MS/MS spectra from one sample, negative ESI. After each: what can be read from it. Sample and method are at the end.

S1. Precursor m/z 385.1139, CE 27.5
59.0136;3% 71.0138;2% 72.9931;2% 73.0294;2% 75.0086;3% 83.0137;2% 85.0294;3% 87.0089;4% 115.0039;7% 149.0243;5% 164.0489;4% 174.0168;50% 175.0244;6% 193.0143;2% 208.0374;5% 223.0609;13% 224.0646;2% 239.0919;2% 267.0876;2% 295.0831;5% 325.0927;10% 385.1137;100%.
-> Ion formula C17H21O10-; adduct and structure open. Confidence 0.95.
Annotated peaks: m/z 59.0136 C2H3O2-; m/z 71.0138 C3H3O2-; m/z 73.0294 C3H5O2-; m/z 75.0086 C2H3O3-; m/z 85.0294 C4H5O2-; m/z 87.0089 C3H3O3-; m/z 115.0039 C4H3O4-; m/z 149.0243 C8H5O3-; m/z 174.0168 C6H6O6-•; m/z 175.0244 C6H7O6-; m/z 223.0609 C11H11O5-; m/z 267.0876 C13H15O6-; m/z 295.0831 C14H15O7-; m/z 325.0927 C15H17O8-; m/z 385.1137 C17H21O10- precursor

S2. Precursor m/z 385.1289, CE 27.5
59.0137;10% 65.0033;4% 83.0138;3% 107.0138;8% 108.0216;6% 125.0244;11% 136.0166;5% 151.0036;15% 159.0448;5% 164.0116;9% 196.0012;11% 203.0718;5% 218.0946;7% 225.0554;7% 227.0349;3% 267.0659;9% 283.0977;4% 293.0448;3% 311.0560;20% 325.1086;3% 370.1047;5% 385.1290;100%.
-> Ion formula C21H21O7-; adduct and structure open. Confidence 0.99.
Annotated peaks: m/z 59.0137 C2H3O2-; m/z 65.0033 C4HO-; m/z 83.0138 C4H3O2-; m/z 108.0216 C6H4O2-•; m/z 125.0244 C6H5O3-; m/z 136.0166 C7H4O3-•; m/z 159.0448 C10H7O2-; m/z 203.0718 C12H11O3-; m/z 218.0946 C13H14O3-•; m/z 225.0554 C14H9O3-; m/z 227.0349 C13H7O4-; m/z 267.0659 C16H11O4-; m/z 283.0977 C17H15O4-; m/z 311.0560 C17H11O6-; m/z 325.1086 C19H17O5-; m/z 370.1047 C20H18O7-•; m/z 385.1290 C21H21O7- precursor

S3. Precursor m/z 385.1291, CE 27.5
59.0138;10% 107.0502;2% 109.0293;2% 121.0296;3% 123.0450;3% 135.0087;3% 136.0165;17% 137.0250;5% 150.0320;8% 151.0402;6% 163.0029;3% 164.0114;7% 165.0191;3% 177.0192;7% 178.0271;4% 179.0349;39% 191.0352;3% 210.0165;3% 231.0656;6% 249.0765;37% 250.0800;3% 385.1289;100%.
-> Ion C21H21O7-, likely [M-H]- of C21H22O7; structure open. Confidence 1.00.
Annotated peaks: m/z 59.0138 C2H3O2-; m/z 107.0502 C7H7O-; m/z 109.0293 C6H5O2-; m/z 121.0296 C7H5O2-; m/z 123.0450 C7H7O2-; m/z 136.0165 C7H4O3-•; m/z 137.0250 C7H5O3-; m/z 150.0320 C8H6O3-•; m/z 151.0402 C8H7O3-; m/z 165.0191 C8H5O4-; m/z 177.0192 C9H5O4-; m/z 179.0349 C9H7O4-; m/z 191.0352 C10H7O4-; m/z 231.0656 C13H11O4-; m/z 249.0765 C13H13O5-; m/z 385.1289 C21H21O7- precursor

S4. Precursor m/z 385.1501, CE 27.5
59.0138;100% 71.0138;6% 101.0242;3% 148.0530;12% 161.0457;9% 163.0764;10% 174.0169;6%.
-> Ion formula C18H25O9-; adduct and structure open. Confidence 0.99.
Annotated peaks: m/z 59.0138 C2H3O2-; m/z 71.0138 C3H3O2-; m/z 148.0530 C9H8O2-•; m/z 161.0457 C6H9O5-; m/z 163.0764 C10H11O2-

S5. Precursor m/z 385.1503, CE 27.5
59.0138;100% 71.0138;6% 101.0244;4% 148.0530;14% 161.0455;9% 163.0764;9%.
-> Ion formula C18H25O9-; adduct and structure open. Confidence 1.00.
Annotated peaks: m/z 59.0138 C2H3O2-; m/z 71.0138 C3H3O2-; m/z 101.0244 C4H5O3-; m/z 148.0530 C9H8O2-•; m/z 161.0455 C6H9O5-; m/z 163.0764 C10H11O2-
Ranked candidates for C16H22O7 [M+CH3COO]-: Eugenyl glucoside, C=CCc1ccc(OC2OC(CO)C(O)C(O)C2O)c(OC)c1 (0.18); none of these (0.82)

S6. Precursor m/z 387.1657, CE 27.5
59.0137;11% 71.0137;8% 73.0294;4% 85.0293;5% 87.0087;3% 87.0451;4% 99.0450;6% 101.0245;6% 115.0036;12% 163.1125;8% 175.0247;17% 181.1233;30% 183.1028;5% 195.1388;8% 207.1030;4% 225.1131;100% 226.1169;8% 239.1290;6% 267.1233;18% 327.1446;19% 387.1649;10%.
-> Ion formula C18H27O9-; adduct and structure open. Confidence 0.96.
Annotated peaks: m/z 59.0137 C2H3O2-; m/z 71.0137 C3H3O2-; m/z 73.0294 C3H5O2-; m/z 85.0293 C4H5O2-; m/z 87.0451 C4H7O2-; m/z 99.0450 C5H7O2-; m/z 101.0245 C4H5O3-; m/z 115.0036 C4H3O4-; m/z 163.1125 C11H15O-; m/z 175.0247 C6H7O6-; m/z 181.1233 C11H17O2-; m/z 183.1028 C10H15O3-; m/z 195.1388 C12H19O2-; m/z 207.1030 C12H15O3-; m/z 225.1131 C12H17O4-; m/z 239.1290 C13H19O4-; m/z 267.1233 C14H19O5-; m/z 327.1446 C16H23O7-; m/z 387.1649 C18H27O9- precursor

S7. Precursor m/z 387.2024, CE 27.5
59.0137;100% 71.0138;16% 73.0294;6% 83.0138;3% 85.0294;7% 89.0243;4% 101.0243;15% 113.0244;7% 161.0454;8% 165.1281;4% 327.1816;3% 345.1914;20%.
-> Ion formula C19H31O8-; adduct and structure open. Confidence 1.00.
Annotated peaks: m/z 59.0137 C2H3O2-; m/z 71.0138 C3H3O2-; m/z 73.0294 C3H5O2-; m/z 85.0294 C4H5O2-; m/z 89.0243 C3H5O3-; m/z 101.0243 C4H5O3-; m/z 113.0244 C5H5O3-; m/z 161.0454 C6H9O5-; m/z 165.1281 C11H17O-; m/z 345.1914 C17H29O7-

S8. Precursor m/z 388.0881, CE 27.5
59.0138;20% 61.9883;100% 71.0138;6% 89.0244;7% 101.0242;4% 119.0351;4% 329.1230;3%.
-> Ion formula probably C15H18NO11-. Confidence 0.59.
Annotated peaks: m/z 59.0138 C2H3O2-; m/z 71.0138 C3H3O2-; m/z 89.0244 C3H5O3-; m/z 101.0242 C4H5O3-

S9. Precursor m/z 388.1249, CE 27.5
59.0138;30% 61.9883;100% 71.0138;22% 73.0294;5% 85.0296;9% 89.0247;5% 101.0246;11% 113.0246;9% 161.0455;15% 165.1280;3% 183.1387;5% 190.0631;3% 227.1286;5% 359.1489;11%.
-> Ion formula probably C16H22NO10-. Confidence 0.78.
Annotated peaks: m/z 59.0138 C2H3O2-; m/z 71.0138 C3H3O2-; m/z 73.0294 C3H5O2-; m/z 85.0296 C4H5O2-; m/z 89.0247 C3H5O3-; m/z 101.0246 C4H5O3-; m/z 113.0246 C5H5O3-; m/z 161.0455 C6H9O5-; m/z 183.1387 C11H19O2-; m/z 227.1286 C12H19O4-

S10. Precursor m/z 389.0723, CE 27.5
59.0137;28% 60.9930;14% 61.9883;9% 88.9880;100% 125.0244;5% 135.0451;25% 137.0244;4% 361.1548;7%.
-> Ion formula probably C15H17O12-. Confidence 0.76.
Annotated peaks: m/z 59.0137 C2H3O2-; m/z 60.9930 CHO3-; m/z 88.9880 C2HO4-; m/z 125.0244 C6H5O3-; m/z 135.0451 C8H7O2-; m/z 137.0244 C7H5O3-

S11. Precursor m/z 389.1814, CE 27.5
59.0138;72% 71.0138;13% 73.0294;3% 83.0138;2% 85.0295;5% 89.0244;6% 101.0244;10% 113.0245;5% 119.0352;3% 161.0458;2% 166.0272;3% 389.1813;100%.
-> Ion C18H29O9-, likely [M-H]- of C18H30O9; structure open. Confidence 0.98.
Annotated peaks: m/z 59.0138 C2H3O2-; m/z 71.0138 C3H3O2-; m/z 73.0294 C3H5O2-; m/z 85.0295 C4H5O2-; m/z 89.0244 C3H5O3-; m/z 101.0244 C4H5O3-; m/z 113.0245 C5H5O3-; m/z 389.1813 C18H29O9- precursor

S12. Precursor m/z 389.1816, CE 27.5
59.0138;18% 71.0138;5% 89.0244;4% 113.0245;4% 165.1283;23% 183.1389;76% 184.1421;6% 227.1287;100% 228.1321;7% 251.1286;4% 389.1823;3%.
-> Ion C18H29O9-, likely [M-H]- of C18H30O9; structure open. Confidence 0.99.
Annotated peaks: m/z 59.0138 C2H3O2-; m/z 71.0138 C3H3O2-; m/z 165.1283 C11H17O-; m/z 183.1389 C11H19O2-; m/z 227.1287 C12H19O4-; m/z 389.1823 C18H29O9- precursor

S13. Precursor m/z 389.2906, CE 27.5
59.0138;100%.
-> Ion formula C21H41O6-; adduct and structure open. Confidence 0.97.
Annotated peaks: m/z 59.0138 C2H3O2-

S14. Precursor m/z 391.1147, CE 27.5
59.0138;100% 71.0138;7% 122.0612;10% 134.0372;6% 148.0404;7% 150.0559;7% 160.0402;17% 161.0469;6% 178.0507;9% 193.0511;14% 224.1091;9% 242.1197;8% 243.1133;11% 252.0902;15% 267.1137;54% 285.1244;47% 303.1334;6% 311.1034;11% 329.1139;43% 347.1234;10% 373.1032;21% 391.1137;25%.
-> Ion C18H19N2O8-, likely [M-H]- of C18H20N2O8; structure open. Confidence 0.96.
Annotated peaks: m/z 59.0138 C2H3O2-; m/z 71.0138 C3H3O2-; m/z 122.0612 C7H8NO-; m/z 148.0404 C8H6NO2-; m/z 150.0559 C8H8NO2-; m/z 160.0402 C9H6NO2-; m/z 178.0507 C9H8NO3-; m/z 193.0511 C10H9O4-; m/z 224.1091 C15H14NO-; m/z 242.1197 C15H16NO2-; m/z 243.1133 C14H15N2O2-; m/z 252.0902 C15H12N2O2-•; m/z 267.1137 C16H15N2O2-; m/z 285.1244 C16H17N2O3-; m/z 311.1034 C17H15N2O4-; m/z 329.1139 C17H17N2O5-; m/z 373.1032 C18H17N2O7-; m/z 391.1137 C18H19N2O8- precursor

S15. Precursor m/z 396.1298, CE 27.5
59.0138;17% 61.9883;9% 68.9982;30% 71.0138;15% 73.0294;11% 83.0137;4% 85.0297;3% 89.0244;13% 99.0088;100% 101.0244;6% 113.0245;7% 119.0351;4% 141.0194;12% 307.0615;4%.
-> Ion formula probably C18H22NO9-. Confidence 0.75.
Annotated peaks: m/z 59.0138 C2H3O2-; m/z 68.9982 C3HO2-; m/z 71.0138 C3H3O2-; m/z 73.0294 C3H5O2-; m/z 89.0244 C3H5O3-; m/z 99.0088 C4H3O3-; m/z 101.0244 C4H5O3-; m/z 113.0245 C5H5O3-; m/z 119.0351 C4H7O4-; m/z 141.0194 C6H5O4-; m/z 307.0615 C18H11O5-

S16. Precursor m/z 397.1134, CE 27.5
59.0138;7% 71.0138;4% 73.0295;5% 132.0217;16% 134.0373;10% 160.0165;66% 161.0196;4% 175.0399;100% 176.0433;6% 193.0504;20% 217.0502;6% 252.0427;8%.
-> Ion C18H21O10-, likely [M-H]- of C18H22O10; structure open. Confidence 0.99.
Annotated peaks: m/z 59.0138 C2H3O2-; m/z 71.0138 C3H3O2-; m/z 73.0295 C3H5O2-; m/z 134.0373 C8H6O2-•; m/z 175.0399 C10H7O3-; m/z 193.0504 C10H9O4-; m/z 217.0502 C12H9O4-
Ranked candidates for C18H22O10 [M-H]-: COc1cc(C=CC(=O)OC2C(O)OC(COC(C)=O)C(O)C2O)ccc1O (in silico) (0.07); COc1cc(C=CC(=O)OC2C(O)OC(CO)C(O)C2OC(C)=O)ccc1O (0.06); none of these (0.87)

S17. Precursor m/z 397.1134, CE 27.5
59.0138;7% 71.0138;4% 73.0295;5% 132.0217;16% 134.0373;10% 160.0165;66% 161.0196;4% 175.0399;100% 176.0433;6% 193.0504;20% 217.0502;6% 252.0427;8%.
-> Ion C18H21O10-, likely [M-H]- of C18H22O10; structure open. Likely class: Cinnamic acids and derivatives. Confidence 0.99.
Annotated peaks: m/z 59.0138 C2H3O2-; m/z 71.0138 C3H3O2-; m/z 73.0295 C3H5O2-; m/z 134.0373 C8H6O2-•; m/z 175.0399 C10H7O3-; m/z 193.0504 C10H9O4-; m/z 217.0502 C12H9O4-
Ranked candidates for C18H22O10 [M-H]-: COc1cc(C=CC(=O)OC2C(O)OC(COC(C)=O)C(O)C2O)ccc1O (in silico) (0.07); COc1cc(C=CC(=O)OC2C(O)OC(CO)C(O)C2OC(C)=O)ccc1O (0.06); none of these (0.87)

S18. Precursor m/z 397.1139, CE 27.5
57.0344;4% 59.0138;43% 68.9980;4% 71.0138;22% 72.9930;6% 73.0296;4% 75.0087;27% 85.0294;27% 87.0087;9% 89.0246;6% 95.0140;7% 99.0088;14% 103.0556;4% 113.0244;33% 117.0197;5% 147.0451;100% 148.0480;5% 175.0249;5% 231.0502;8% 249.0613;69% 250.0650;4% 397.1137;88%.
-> Level 3: related to the [M-H]- ion of 6-(3-benzoyloxy-2-hydroxypropoxy)-3,4,5-trihydroxyoxane-2-carboxylic acid, O=C(OCC(O)COC1OC(C(=O)O)C(O)C(O)C1O)c1ccccc1, with +C2H2 (+26.0157 Da). 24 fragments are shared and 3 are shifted. Formula C18H22O10, [M-H]-. Suggests C2H2 more (two carbons and a double bond).
Annotated peaks: m/z 57.0344 C3H5O-; m/z 59.0138 C2H3O2-; m/z 68.9980 C3HO2-; m/z 71.0138 C3H3O2-; m/z 72.9930 C2HO3-; m/z 73.0296 C3H5O2-; m/z 75.0087 C2H3O3-; m/z 85.0294 C4H5O2-; m/z 87.0087 C3H3O3-; m/z 89.0246 C3H5O3-; m/z 95.0140 C5H3O2-; m/z 99.0088 C4H3O3-; m/z 113.0244 C5H5O3-; m/z 117.0197 C4H5O4-; m/z 147.0451 C9H7O2-; m/z 175.0249 C6H7O6-; m/z 249.0613 C9H13O8-; m/z 397.1137 C18H21O10- precursor

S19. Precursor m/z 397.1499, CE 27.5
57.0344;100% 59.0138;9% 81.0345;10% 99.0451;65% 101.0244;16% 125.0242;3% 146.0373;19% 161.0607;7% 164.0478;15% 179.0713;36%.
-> Ion formula probably C19H25O9-. Confidence 0.78.
Annotated peaks: m/z 57.0344 C3H5O-; m/z 59.0138 C2H3O2-; m/z 81.0345 C5H5O-; m/z 99.0451 C5H7O2-; m/z 101.0244 C4H5O3-; m/z 146.0373 C9H6O2-•; m/z 161.0607 C10H9O2-; m/z 164.0478 C9H8O3-•; m/z 179.0713 C10H11O3-

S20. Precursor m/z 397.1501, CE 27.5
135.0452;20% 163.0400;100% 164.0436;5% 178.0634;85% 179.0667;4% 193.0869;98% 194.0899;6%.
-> Ion C19H25O9-, likely [M-H]- of C19H26O9; structure open. Confidence 0.98.
Annotated peaks: m/z 135.0452 C8H7O2-; m/z 163.0400 C9H7O3-; m/z 178.0634 C10H10O3-•; m/z 193.0869 C11H13O3-

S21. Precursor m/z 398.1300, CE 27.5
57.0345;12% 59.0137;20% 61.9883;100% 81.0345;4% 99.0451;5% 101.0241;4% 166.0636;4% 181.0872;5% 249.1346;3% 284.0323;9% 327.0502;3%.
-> The ion is best explained as C14H24NO12-.
Annotated peaks: m/z 57.0345 C3H5O-; m/z 59.0137 C2H3O2-; m/z 99.0451 C5H7O2-; m/z 181.0872 C10H13O3-

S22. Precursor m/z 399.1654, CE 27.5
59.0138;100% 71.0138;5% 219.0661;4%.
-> Ion formula C19H27O9-; adduct and structure open. Confidence 0.99.
Annotated peaks: m/z 59.0138 C2H3O2-; m/z 71.0138 C3H3O2-

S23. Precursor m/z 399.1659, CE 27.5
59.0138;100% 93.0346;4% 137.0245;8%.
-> Ion formula probably C19H27O9-. Confidence 0.73.
Annotated peaks: m/z 59.0138 C2H3O2-; m/z 93.0346 C6H5O-; m/z 137.0245 C7H5O3-

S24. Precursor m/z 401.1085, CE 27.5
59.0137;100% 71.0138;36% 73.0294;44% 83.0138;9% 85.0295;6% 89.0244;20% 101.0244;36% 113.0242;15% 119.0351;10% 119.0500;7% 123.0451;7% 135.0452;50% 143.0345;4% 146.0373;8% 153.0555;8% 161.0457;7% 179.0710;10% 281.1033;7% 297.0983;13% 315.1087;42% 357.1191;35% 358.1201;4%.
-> Ion formula C17H21O11-; adduct and structure open. Confidence 0.99.
Annotated peaks: m/z 59.0137 C2H3O2-; m/z 71.0138 C3H3O2-; m/z 73.0294 C3H5O2-; m/z 83.0138 C4H3O2-; m/z 85.0295 C4H5O2-; m/z 89.0244 C3H5O3-; m/z 101.0244 C4H5O3-; m/z 113.0242 C5H5O3-; m/z 119.0351 C4H7O4-; m/z 119.0500 C8H7O-; m/z 123.0451 C7H7O2-; m/z 135.0452 C8H7O2-; m/z 153.0555 C8H9O3-; m/z 161.0457 C6H9O5-; m/z 179.0710 C10H11O3-; m/z 281.1033 C14H17O6-; m/z 297.0983 C14H17O7-; m/z 315.1087 C14H19O8-; m/z 357.1191 C16H21O9-

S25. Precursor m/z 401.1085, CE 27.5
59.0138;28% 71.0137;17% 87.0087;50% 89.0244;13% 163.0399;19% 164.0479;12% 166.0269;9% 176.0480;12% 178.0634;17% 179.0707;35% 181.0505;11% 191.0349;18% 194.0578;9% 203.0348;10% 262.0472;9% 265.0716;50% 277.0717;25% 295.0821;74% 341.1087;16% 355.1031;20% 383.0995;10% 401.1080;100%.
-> Ion formula C17H21O11-; adduct and structure open. Confidence 0.98.
Annotated peaks: m/z 59.0138 C2H3O2-; m/z 71.0137 C3H3O2-; m/z 87.0087 C3H3O3-; m/z 89.0244 C3H5O3-; m/z 163.0399 C9H7O3-; m/z 164.0479 C9H8O3-•; m/z 166.0269 C8H6O4-•; m/z 176.0480 C10H8O3-•; m/z 178.0634 C10H10O3-•; m/z 179.0707 C10H11O3-; m/z 181.0505 C9H9O4-; m/z 191.0349 C10H7O4-; m/z 194.0578 C10H10O4-•; m/z 203.0348 C11H7O4-; m/z 265.0716 C13H13O6-; m/z 277.0717 C14H13O6-; m/z 295.0821 C14H15O7-; m/z 355.1031 C16H19O9-; m/z 383.0995 C17H19O10-; m/z 401.1080 C17H21O11- precursor

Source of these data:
Organism listed for the study: Erythrina variegata
Acquired on: Q Exactive
Study: Reference metabolome of Erythrina variegata, several tissues, redundant spectra removed
